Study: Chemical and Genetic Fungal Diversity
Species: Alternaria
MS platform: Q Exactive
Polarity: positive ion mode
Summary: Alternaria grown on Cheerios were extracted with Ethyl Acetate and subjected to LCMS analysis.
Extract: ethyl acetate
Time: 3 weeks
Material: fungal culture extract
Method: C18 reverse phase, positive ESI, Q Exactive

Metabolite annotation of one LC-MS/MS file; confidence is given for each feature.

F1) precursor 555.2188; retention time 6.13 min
511.2295,"999" C27H36NaO8+ (CO2 lost)
555.2180,"462" C28H36NaO10+ precursor
467.2030,"362" C25H32NaO7+ (C3H4O3 lost)
512.2328,"150"
493.2229,"77"
479.2037,"70" C26H32NaO7+ (C2H4O3 lost)
537.2089,"64" C28H34NaO9+ (H2O lost)
435.1767,"60" C24H28NaO6+
468.2069,"58"
289.0675,"39"
261.0731,"38"
423.1766,"36"
451.1707,"29"
407.1818,"29"
449.1941,"25"
70.0651,"22"
ID: C28H36NaO10+; most likely C28H36O10 as [M+Na]+. No structure assigned. Confidence 0.95.

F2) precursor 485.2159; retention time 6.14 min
121.1010,"999" C9H13+
69.0699,"985" C5H9+
307.0796,"540" C15H15O7+
93.0698,"539" C7H9+
163.1114,"468" C11H15O+
203.0336,"442" C11H7O4+
107.0489,"438" C7H7O+
363.1581,"422" C23H23O4+
177.0543,"400" C10H9O3+
439.2105,"381" C26H31O6+ (CH2O2 lost)
271.0596,"325" C15H11O5+
201.0542,"315" C12H9O3+
221.0442,"291" C11H9O5+
409.1627,"274" C24H25O6+ (C3H8O2 lost)
95.0853,"257" C7H11+
107.0854,"241" C8H11+
391.1515,"228"
289.0691,"202"
409.2023,"199"
121.0646,"191" C8H9O+
245.0804,"184" C14H13O4+
79.0541,"182" C6H7+
ID: C27H33O8+; most likely C27H32O8 as [M+H]+. No structure assigned. Confidence 0.94.

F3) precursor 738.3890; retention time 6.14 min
99.0803,"999" C6H11O+
71.0855,"426" C5H11+
127.0387,"301" C6H7O3+
285.1327,"266" C14H21O6+
261.1328,"156" C12H21O6+
141.0908,"136" C8H13O2+
243.1223,"111" C12H19O5+
109.0283,"97" C6H5O2+
69.0335,"75" C4H5O+
97.0283,"69" C5H5O2+
81.0334,"50" C5H5O+
85.0283,"42" C4H5O2+
145.0492,"39"
100.0836,"36"
359.2052,"35"
187.0599,"34"
225.1116,"30"
303.1429,"30"
159.1014,"28"
183.1013,"23"
99.0440,"23"
341.1955,"22"
ID: C34H60NO16+; most likely C34H56O16 as [M+NH4]+. No structure assigned. Confidence 0.97.

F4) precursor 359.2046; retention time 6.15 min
99.0803,"999" C6H11O+
71.0855,"726" C5H11+
127.0388,"343" C6H7O3+
149.0595,"231" C9H9O2+
69.0335,"110" C4H5O+
81.0334,"94" C5H5O+
243.1216,"84" C12H19O5+
97.0284,"82" C5H5O2+
109.0283,"75" C6H5O2+
272.0800,"65"
177.0881,"53"
252.1593,"48"
85.0283,"38"
341.2073,"34"
125.0961,"32"
100.0836,"31"
295.0948,"31"
105.0335,"30"
99.0440,"29"
81.0700,"27"
95.0490,"26"
145.1007,"26"
ID: The ion is C18H31O7+. Confidence 0.99.

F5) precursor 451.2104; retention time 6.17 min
451.2121,"999" C27H31O6+ precursor
177.0908,"574" C11H13O2+
69.0699,"480" C5H9+
379.1905,"238" C24H27O4+ (C3H4O2 lost)
121.0646,"216" C8H9O+
177.1266,"103" C12H17O+
419.1847,"102" C26H27O5+ (CH4O lost)
93.0697,"95" C7H9+
135.0803,"91" C9H11O+
319.0802,"89"
121.1010,"88" C9H13+
107.0490,"83" C7H7O+
203.0701,"79" C12H11O3+
407.1874,"76"
163.1114,"72" C11H15O+
107.0853,"71" C8H11+
389.1752,"56" C25H25O4+ (C2H6O2 lost)
311.0912,"53" C18H15O5+
401.1741,"50" C26H25O4+ (CH6O2 lost)
95.0854,"49" C7H11+
178.0943,"46"
380.1934,"44"
ID: Best ion formula, uncertain: C27H31O6+. Confidence 0.84.

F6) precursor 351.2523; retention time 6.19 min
179.1427,"999" C12H19O+
351.2522,"867" C21H35O4+ precursor
137.0959,"774" C9H13O+
277.2156,"599" C18H29O2+ (C3H6O2 lost)
95.0854,"579" C7H11+
71.0855,"574" C5H11+
93.0698,"572" C7H9+
99.0803,"540" C6H11O+
81.0698,"519" C6H9+
67.0542,"407" C5H7+
121.1010,"388" C9H13+
135.1166,"379" C10H15+
107.0853,"372" C8H11+
111.0803,"362" C7H11O+
119.0853,"358" C9H11+
109.1010,"352" C8H13+
151.1115,"335" C10H15O+
79.0541,"283" C6H7+
91.0541,"265" C7H7+
69.0699,"256" C5H9+
133.1010,"234" C10H13+
149.1323,"188" C11H17+
ID: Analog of FA 18:3;O; mass difference +56.0262, +C3H4O. So [M+H]+ of C21H34O4. The formula is firmer than the structure.

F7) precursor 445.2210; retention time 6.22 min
343.1531,"999" C20H23O5+
121.1010,"863" C9H13+
69.0698,"570" C5H9+
427.2112,"567" C25H31O6+ (H2O lost)
409.2009,"447" C25H29O5+ (2 H2O lost)
93.0698,"437" C7H9+
219.0284,"401" C11H7O5+
163.1114,"385" C11H15O+
383.2223,"377" C24H31O4+ (CH2O3 lost)
395.1479,"354"
305.1529,"332"
237.0386,"319" C11H9O6+
275.0909,"308" C15H15O5+
221.0438,"269" C11H9O5+
95.0854,"262" C7H11+
107.0490,"256" C7H7O+
337.2160,"251" C23H29O2+
107.0855,"250" C8H11+
367.1538,"242" C22H23O5+ (C3H10O2 lost)
179.0700,"240" C10H11O3+
365.1728,"238"
325.1429,"235" C20H21O4+
ID: The ion is C25H33O7+. Confidence 0.99.

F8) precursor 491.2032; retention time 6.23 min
491.2030,"999" C27H32NaO7+ precursor
447.2132,"724" C26H32NaO5+ (CO2 lost)
269.0780,"353" C14H14NaO4+
448.2167,"121"
389.1722,"62" C23H26NaO4+
135.0802,"49" C9H11O+
69.0698,"42" C5H9+
284.1015,"42"
121.1010,"41" C9H13+
270.0825,"40"
223.1321,"40" C13H19O3+
163.1114,"34" C11H15O+
296.0645,"29"
254.0546,"29"
81.0333,"23"
93.0698,"20"
107.0489,"18"
107.0853,"18"
95.0854,"16"
415.1859,"16"
109.1011,"15"
417.1637,"15"
ID: C27H32NaO7+; most likely C27H32O7 as [M+Na]+. No structure assigned. Confidence 0.99.
